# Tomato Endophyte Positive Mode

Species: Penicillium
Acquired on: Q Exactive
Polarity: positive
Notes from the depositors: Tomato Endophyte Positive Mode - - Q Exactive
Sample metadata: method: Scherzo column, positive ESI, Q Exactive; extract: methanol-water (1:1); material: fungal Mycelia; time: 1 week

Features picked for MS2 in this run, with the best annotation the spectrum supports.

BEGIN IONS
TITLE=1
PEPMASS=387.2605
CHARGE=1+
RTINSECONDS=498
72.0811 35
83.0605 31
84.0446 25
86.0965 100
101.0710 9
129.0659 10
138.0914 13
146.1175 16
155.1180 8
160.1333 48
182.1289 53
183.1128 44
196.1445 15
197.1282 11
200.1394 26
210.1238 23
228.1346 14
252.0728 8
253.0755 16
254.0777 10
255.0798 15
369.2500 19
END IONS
Likely formula C18H34N4O5 ([M+H]+, ion C18H35N4O5+). Class: Polypeptides. (p = 0.98).
Candidates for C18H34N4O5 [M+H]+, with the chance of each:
- CCOC(=O)C(CC(C)C)NC(=O)C(NC(=O)C(N)CCC(N)=O)C(C)C (in silico) 8%
- CCOC(=O)C(NC(=O)C(NC(=O)C(N)CCC(N)=O)C(C)C)C(C)CC (in silico) 6%
- other 86%
Peak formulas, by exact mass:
- 72.0811 = C4H10N+
- 83.0605 = C4H7N2+
- 84.0446 = C4H6NO+
- 86.0965 = C5H12N+
- 101.0710 = C4H9N2O+
- 129.0659 = C5H9N2O2+
- 138.0914 = C8H12NO+
- 146.1175 = C7H16NO2+
- 155.1180 = C8H15N2O+
- 160.1333 = C8H18NO2+
- 182.1289 = C9H16N3O+
- 183.1128 = C9H15N2O2+
- 196.1445 = C10H18N3O+
- 197.1282 = C10H17N2O2+
- 200.1394 = C9H18N3O2+
- 210.1238 = C10H16N3O2+
- 228.1346 = C10H18N3O3+
- 369.2500 = C18H33N4O4+

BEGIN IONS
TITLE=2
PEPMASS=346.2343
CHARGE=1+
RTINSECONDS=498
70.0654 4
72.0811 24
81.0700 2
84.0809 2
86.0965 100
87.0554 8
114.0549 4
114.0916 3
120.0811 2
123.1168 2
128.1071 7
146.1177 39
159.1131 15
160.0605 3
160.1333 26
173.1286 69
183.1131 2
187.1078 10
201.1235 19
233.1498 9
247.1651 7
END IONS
Likely formula C16H31N3O5 ([M+H]+, ion C16H32N3O5+). (p = 0.95).
Peak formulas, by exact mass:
- 70.0654 = C4H8N+
- 72.0811 = C4H10N+
- 86.0965 = C5H12N+
- 87.0554 = C3H7N2O+
- 114.0549 = C5H8NO2+
- 128.1071 = C7H14NO+
- 146.1177 = C7H16NO2+
- 159.1131 = C7H15N2O2+
- 160.1333 = C8H18NO2+
- 173.1286 = C8H17N2O2+
- 187.1078 = C8H15N2O3+
- 201.1235 = C9H17N2O3+
- 233.1498 = C10H21N2O4+
- 247.1651 = C11H23N2O4+

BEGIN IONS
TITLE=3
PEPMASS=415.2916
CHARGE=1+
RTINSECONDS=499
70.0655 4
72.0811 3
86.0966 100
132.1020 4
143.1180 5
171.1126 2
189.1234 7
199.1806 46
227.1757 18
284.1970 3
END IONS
Likely formula C20H38N4O5 ([M+H]+, ion C20H39N4O5+). Class: Polypeptides. (p = 0.99).
Peak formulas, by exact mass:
- 70.0655 = C4H8N+
- 86.0966 = C5H12N+
- 132.1020 = C6H14NO2+
- 143.1180 = C7H15N2O+
- 189.1234 = C8H17N2O3+
- 199.1806 = C11H23N2O+
- 227.1757 = C12H23N2O2+

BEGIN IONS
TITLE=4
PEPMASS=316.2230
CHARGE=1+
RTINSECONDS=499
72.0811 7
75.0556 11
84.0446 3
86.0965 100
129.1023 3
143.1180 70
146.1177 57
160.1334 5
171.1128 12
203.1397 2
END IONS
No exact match. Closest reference: H-Leu-Ile-OH, CCC(C)C(NC(=O)C(N)CC(C)C)C(=O)O ([M+H]+ 245.1860), shifted by +71.0371 (+C3H5NO). Likely C15H29N3O4, observed as [M+H]+. The scaffold is a hypothesis.
Peak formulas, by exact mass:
- 72.0811 = C4H10N+
- 86.0965 = C5H12N+
- 129.1023 = C6H13N2O+
- 143.1180 = C7H15N2O+
- 146.1177 = C7H16NO2+
- 203.1397 = C9H19N2O3+

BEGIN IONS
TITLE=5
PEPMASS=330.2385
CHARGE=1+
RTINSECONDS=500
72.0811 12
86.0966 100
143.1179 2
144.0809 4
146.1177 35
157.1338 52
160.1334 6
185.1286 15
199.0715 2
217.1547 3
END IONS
Likely formula C16H31N3O4 ([M+H]+, ion C16H32N3O4+). Class: Polypeptides. (p = 0.98).
Peak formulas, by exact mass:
- 72.0811 = C4H10N+
- 86.0966 = C5H12N+
- 146.1177 = C7H16NO2+
- 157.1338 = C8H17N2O+
- 160.1334 = C8H18NO2+
- 185.1286 = C9H17N2O2+

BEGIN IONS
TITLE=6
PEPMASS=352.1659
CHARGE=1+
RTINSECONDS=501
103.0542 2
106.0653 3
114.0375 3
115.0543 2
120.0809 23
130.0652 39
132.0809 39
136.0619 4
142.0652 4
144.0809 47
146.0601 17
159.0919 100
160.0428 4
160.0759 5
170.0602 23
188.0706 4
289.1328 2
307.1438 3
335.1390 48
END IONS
Putatively Trp-Phe (C20H21N3O3, [M+H]+): NC(Cc1c[nH]c2ccccc12)C(=O)NC(Cc1ccccc1)C(=O)O. Compound class: Carboxylic acids and derivatives.
Peak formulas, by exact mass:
- 103.0542 = C8H7+
- 115.0543 = C9H7+
- 120.0809 = C8H10N+ phenylalanine immonium
- 130.0652 = C9H8N+ indolylmethyl (quinolinium)
- 132.0809 = C9H10N+
- 142.0652 = C10H8N+
- 144.0809 = C10H10N+
- 146.0601 = C9H8NO+
- 159.0919 = C10H11N2+ tryptophan immonium
- 160.0759 = C10H10NO+
- 170.0602 = C11H8NO+
- 188.0706 = C11H10NO2+
- 289.1328 = C19H17N2O+
- 307.1438 = C19H19N2O2+
- 335.1390 = C20H19N2O3+

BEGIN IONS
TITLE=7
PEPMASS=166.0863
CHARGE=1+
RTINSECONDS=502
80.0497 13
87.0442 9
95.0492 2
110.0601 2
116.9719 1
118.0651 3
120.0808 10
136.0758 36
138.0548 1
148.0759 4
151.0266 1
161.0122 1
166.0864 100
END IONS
The ion is C9H12NO2+. May be an in-source fragment. (p = 1.00).
Peak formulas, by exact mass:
- 80.0497 = C5H6N+
- 87.0442 = C4H7O2+
- 95.0492 = C6H7O+
- 110.0601 = C6H8NO+
- 118.0651 = C8H8N+
- 120.0808 = C8H10N+
- 136.0758 = C8H10NO+
- 148.0759 = C9H10NO+
- 166.0864 = C9H12NO2+ precursor

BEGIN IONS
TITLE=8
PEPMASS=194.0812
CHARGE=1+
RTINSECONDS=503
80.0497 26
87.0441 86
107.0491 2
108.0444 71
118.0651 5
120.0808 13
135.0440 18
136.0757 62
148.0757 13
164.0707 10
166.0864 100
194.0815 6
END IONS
The ion is C10H12NO3+. (p = 0.99).
Candidates, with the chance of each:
- 4-[2-formyl-5-(hydroxymethyl)pyrrol-1-yl]butanoic acid, O=Cc1ccc(CO)n1CCCC(=O)O as [M+H-H2O]+ 49%
- CCC1C(=O)OCc2ccc(C=O)n21 as [M+H]+ 9%
- other 42%
Peak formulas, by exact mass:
- 80.0497 = C5H6N+
- 87.0441 = C4H7O2+
- 108.0444 = C6H6NO+
- 118.0651 = C8H8N+
- 120.0808 = C8H10N+
- 135.0440 = C8H7O2+
- 136.0757 = C8H10NO+
- 148.0757 = C9H10NO+
- 164.0707 = C9H10NO2+
- 166.0864 = C9H12NO2+
- 194.0815 = C10H12NO3+ precursor

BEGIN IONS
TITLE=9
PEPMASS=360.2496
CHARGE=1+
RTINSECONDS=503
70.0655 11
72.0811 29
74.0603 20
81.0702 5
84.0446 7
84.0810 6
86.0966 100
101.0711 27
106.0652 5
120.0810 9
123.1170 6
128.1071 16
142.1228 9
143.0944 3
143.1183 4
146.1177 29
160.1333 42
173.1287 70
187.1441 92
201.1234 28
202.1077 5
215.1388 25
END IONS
Likely formula C17H33N3O5 ([M+H]+, ion C17H34N3O5+). Class: Polypeptides. (p = 0.93).
Peak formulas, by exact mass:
- 70.0655 = C4H8N+
- 72.0811 = C4H10N+
- 74.0603 = C3H8NO+
- 81.0702 = C6H9+
- 84.0446 = C4H6NO+
- 84.0810 = C5H10N+
- 86.0966 = C5H12N+
- 101.0711 = C4H9N2O+
- 106.0652 = C7H8N+
- 120.0810 = C8H10N+
- 123.1170 = C9H15+
- 128.1071 = C7H14NO+
- 142.1228 = C8H16NO+
- 143.1183 = C7H15N2O+
- 146.1177 = C7H16NO2+
- 160.1333 = C8H18NO2+
- 173.1287 = C8H17N2O2+
- 187.1441 = C9H19N2O2+
- 201.1234 = C9H17N2O3+
- 202.1077 = C9H16NO4+
- 215.1388 = C10H19N2O3+

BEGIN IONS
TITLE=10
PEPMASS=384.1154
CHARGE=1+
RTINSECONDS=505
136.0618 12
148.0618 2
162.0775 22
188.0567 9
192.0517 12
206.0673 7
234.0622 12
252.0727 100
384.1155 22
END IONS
C14H17N5O8, seen as [M+H]+. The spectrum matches S-N6-succinyladenosine, O=C(O)CC(Nc1ncnc2c1ncn2C1OC(CO)C(O)C1O)C(=O)O (MSI level 2). Belongs to Nucleosides, nucleotides, and analogues / Purine nucleosides.
Peak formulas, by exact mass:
- 136.0618 = C5H6N5+ protonated adenine
- 148.0618 = C6H6N5+
- 162.0775 = C7H8N5+
- 188.0567 = C8H6N5O+
- 192.0517 = C7H6N5O2+
- 206.0673 = C8H8N5O2+
- 234.0622 = C9H8N5O3+
- 252.0727 = C9H10N5O4+
- 384.1155 = C14H18N5O8+ precursor

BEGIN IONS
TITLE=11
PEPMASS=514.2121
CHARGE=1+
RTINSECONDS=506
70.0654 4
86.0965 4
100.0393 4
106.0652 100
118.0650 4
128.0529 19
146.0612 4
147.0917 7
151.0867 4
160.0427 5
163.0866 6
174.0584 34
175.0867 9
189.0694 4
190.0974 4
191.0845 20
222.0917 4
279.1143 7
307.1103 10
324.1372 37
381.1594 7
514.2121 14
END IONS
Likely formula C25H31N5O5S ([M+H]+, ion C25H32N5O5S+). (p = 0.91).
Candidates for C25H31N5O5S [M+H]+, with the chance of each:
- CC1(C)SC(CNC(=O)C(NC(=O)CNC(=O)C(N)c2ccccc2)c2ccccc2)NC1C(=O)O (in silico) 11%
- other 89%
Peak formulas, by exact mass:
- 70.0654 = C4H8N+
- 100.0393 = C4H6NO2+
- 106.0652 = C7H8N+
- 118.0650 = C8H8N+
- 128.0529 = C6H10NS+
- 147.0917 = C9H11N2+
- 151.0867 = C8H11N2O+
- 160.0427 = C6H10NO2S+
- 163.0866 = C9H11N2O+
- 174.0584 = C7H12NO2S+
- 175.0867 = C10H11N2O+
- 190.0974 = C10H12N3O+
- 191.0845 = C7H15N2O2S+
- 324.1372 = C15H22N3O3S+
- 381.1594 = C17H25N4O4S+
- 514.2121 = C25H32N5O5S+ precursor

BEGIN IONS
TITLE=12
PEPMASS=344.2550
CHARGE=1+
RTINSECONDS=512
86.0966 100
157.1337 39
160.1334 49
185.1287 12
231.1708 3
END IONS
Likely formula C17H33N3O4 ([M+H]+, ion C17H34N3O4+). Class: Polypeptides. (p = 0.99).
Peak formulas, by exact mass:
- 86.0966 = C5H12N+
- 157.1337 = C8H17N2O+
- 160.1334 = C8H18NO2+
- 185.1287 = C9H17N2O2+

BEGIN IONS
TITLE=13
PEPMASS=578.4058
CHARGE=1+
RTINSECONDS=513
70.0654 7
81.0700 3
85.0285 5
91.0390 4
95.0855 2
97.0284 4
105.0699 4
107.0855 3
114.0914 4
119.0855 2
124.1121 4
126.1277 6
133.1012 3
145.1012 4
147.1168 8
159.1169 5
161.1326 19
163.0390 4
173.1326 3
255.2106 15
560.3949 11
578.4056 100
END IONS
The ion is C33H56NO7+. Class: Steroids and steroid derivatives. (p = 1.00).
Peak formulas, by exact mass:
- 70.0654 = C4H8N+
- 81.0700 = C6H9+
- 85.0285 = C4H5O2+
- 91.0390 = C3H7O3+
- 95.0855 = C7H11+
- 97.0284 = C5H5O2+
- 105.0699 = C8H9+
- 107.0855 = C8H11+
- 114.0914 = C6H12NO+
- 119.0855 = C9H11+
- 124.1121 = C8H14N+
- 126.1277 = C8H16N+
- 133.1012 = C10H13+
- 145.1012 = C11H13+
- 147.1168 = C11H15+
- 159.1169 = C12H15+
- 161.1326 = C12H17+
- 163.0390 = C9H7O3+
- 173.1326 = C13H17+
- 255.2106 = C19H27+
- 560.3949 = C33H54NO6+
- 578.4056 = C33H56NO7+ precursor

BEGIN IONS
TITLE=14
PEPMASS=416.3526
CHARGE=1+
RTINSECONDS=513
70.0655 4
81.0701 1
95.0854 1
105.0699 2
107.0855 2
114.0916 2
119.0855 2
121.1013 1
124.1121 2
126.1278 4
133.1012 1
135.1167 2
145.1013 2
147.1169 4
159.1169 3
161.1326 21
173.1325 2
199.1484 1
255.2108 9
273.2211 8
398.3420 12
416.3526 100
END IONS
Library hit: Tomatidine; C27H45NO2; [M+H]+; CC1CCC2(NC1)OC1CC3C4CCC5CC(O)CCC5(C)C4CCC3(C)C1C2C. (Lipids and lipid-like molecules > Steroids and steroid derivatives).
Peak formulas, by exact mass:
- 70.0655 = C4H8N+
- 81.0701 = C6H9+
- 95.0854 = C7H11+
- 105.0699 = C8H9+
- 107.0855 = C8H11+
- 114.0916 = C6H12NO+
- 119.0855 = C9H11+
- 121.1013 = C9H13+
- 124.1121 = C8H14N+
- 126.1278 = C8H16N+
- 133.1012 = C10H13+
- 135.1167 = C10H15+
- 145.1013 = C11H13+
- 147.1169 = C11H15+
- 159.1169 = C12H15+
- 161.1326 = C12H17+
- 173.1325 = C13H17+
- 199.1484 = C15H19+
- 255.2108 = C19H27+
- 273.2211 = C19H29O+
- 398.3420 = C27H44NO+
- 416.3526 = C27H46NO2+ precursor

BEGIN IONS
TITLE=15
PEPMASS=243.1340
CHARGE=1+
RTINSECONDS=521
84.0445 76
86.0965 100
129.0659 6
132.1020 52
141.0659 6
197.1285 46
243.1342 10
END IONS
Likely formula C11H18N2O4 ([M+H]+, ion C11H19N2O4+). Class: Carboxylic acids and derivatives. (p = 0.83).
Candidates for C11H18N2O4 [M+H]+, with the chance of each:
- 3-(5-butan-2-yl-3,6-dioxopiperazin-2-yl)propanoic acid, CCC(C)C1NC(=O)C(CCC(=O)O)NC1=O 4%
- PyroglutamylIsoleucine, CCC(C)C(NC(=O)C1CCC(=O)N1)C(=O)O 4%
- Pyroglutamylleucine, CC(C)CC(NC(=O)C1CCC(=O)N1)C(=O)O 4%
- other 88%
Peak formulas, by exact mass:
- 84.0445 = C4H6NO+
- 86.0965 = C5H12N+
- 129.0659 = C5H9N2O2+
- 132.1020 = C6H14NO2+
- 141.0659 = C6H9N2O2+
- 197.1285 = C10H17N2O2+
- 243.1342 = C11H19N2O4+ precursor

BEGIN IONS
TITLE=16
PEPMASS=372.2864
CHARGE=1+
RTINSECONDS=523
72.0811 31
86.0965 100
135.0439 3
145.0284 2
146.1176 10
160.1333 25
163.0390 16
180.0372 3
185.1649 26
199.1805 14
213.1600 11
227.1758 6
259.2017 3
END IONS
Likely formula C19H37N3O4 ([M+H]+, ion C19H38N3O4+). Class: Polypeptides. (p = 0.94).
Peak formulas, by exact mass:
- 72.0811 = C4H10N+
- 86.0965 = C5H12N+
- 146.1176 = C7H16NO2+
- 160.1333 = C8H18NO2+
- 163.0390 = C9H7O3+
- 185.1649 = C10H21N2O+
- 199.1805 = C11H23N2O+
- 213.1600 = C11H21N2O2+
- 227.1758 = C12H23N2O2+

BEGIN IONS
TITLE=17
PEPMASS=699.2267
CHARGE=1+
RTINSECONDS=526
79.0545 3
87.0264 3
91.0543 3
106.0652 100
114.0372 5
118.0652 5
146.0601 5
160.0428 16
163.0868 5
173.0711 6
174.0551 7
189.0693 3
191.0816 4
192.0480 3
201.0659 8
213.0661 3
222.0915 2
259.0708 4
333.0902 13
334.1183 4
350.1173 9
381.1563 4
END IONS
Likely formula C32H38N6O8S2 ([M+H]+, ion C32H39N6O8S2+). Class: Peptidomimetics. (p = 0.89).
Candidates, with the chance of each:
- CC1(C)SC(C(NC(=O)C(N)c2ccccc2)C(=O)NC(C(=O)NC2C(=O)N3C2SC(C)(C)C3C(=O)O)c2ccccc2)NC1C(=O)O as [M+H]+ 47%
- Ampicillin, CC1(C)SC2C(NC(=O)C(N)c3ccccc3)C(=O)N2C1C(=O)O as [2M+H]+ 20%
- other 33%
Peak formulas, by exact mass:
- 106.0652 = C7H8N+
- 114.0372 = C5H8NS+
- 118.0652 = C8H8N+
- 146.0601 = C9H8NO+
- 160.0428 = C6H10NO2S+
- 163.0868 = C9H11N2O+
- 173.0711 = C10H9N2O+
- 174.0551 = C10H8NO2+
- 191.0816 = C10H11N2O2+

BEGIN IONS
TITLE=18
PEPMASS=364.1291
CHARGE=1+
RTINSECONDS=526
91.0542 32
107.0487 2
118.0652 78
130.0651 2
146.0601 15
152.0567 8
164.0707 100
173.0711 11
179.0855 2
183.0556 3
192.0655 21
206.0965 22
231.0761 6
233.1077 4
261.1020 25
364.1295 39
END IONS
The ion is C20H18N3O4+. (p = 0.91).
Peak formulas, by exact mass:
- 91.0542 = C7H7+
- 118.0652 = C8H8N+
- 146.0601 = C9H8NO+
- 164.0707 = C9H10NO2+
- 173.0711 = C10H9N2O+
- 192.0655 = C10H10NO3+
- 206.0965 = C15H12N+
- 231.0761 = C12H11N2O3+
- 233.1077 = C16H13N2+
- 261.1020 = C17H13N2O+
- 364.1295 = C20H18N3O4+ precursor

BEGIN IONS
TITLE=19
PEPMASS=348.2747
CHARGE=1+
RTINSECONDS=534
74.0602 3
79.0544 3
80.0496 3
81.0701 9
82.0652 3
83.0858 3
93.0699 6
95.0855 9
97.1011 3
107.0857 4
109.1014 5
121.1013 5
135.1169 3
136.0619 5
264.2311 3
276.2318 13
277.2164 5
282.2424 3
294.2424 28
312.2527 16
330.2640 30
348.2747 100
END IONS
Likely formula C18H37NO5 ([M+H]+, ion C18H38NO5+). (p = 0.96).
Peak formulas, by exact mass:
- 74.0602 = C3H8NO+
- 79.0544 = C6H7+
- 80.0496 = C5H6N+
- 81.0701 = C6H9+
- 82.0652 = C5H8N+
- 83.0858 = C6H11+
- 93.0699 = C7H9+
- 95.0855 = C7H11+
- 97.1011 = C7H13+
- 107.0857 = C8H11+
- 109.1014 = C8H13+
- 121.1013 = C9H13+
- 135.1169 = C10H15+
- 276.2318 = C18H30NO+
- 277.2164 = C18H29O2+
- 282.2424 = C17H32NO2+
- 294.2424 = C18H32NO2+
- 312.2527 = C18H34NO3+
- 330.2640 = C18H36NO4+
- 348.2747 = C18H38NO5+ precursor

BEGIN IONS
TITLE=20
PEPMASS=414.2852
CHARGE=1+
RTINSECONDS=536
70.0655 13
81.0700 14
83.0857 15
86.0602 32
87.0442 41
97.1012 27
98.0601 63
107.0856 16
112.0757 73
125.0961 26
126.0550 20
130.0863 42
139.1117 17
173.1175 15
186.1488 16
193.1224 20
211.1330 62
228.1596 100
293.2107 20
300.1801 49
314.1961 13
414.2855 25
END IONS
Likely formula C22H39NO6 ([M+H]+, ion C22H40NO6+). (p = 0.79).
Peak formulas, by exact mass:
- 70.0655 = C4H8N+
- 81.0700 = C6H9+
- 83.0857 = C6H11+
- 86.0602 = C4H8NO+
- 87.0442 = C4H7O2+
- 97.1012 = C7H13+
- 98.0601 = C5H8NO+
- 107.0856 = C8H11+
- 112.0757 = C6H10NO+
- 125.0961 = C8H13O+
- 126.0550 = C6H8NO2+
- 130.0863 = C6H12NO2+
- 139.1117 = C9H15O+
- 173.1175 = C9H17O3+
- 186.1488 = C10H20NO2+
- 193.1224 = C12H17O2+
- 211.1330 = C12H19O3+
- 228.1596 = C12H22NO3+
- 293.2107 = C18H29O3+
- 300.1801 = C15H26NO5+
- 314.1961 = C16H28NO5+
- 414.2855 = C22H40NO6+ precursor
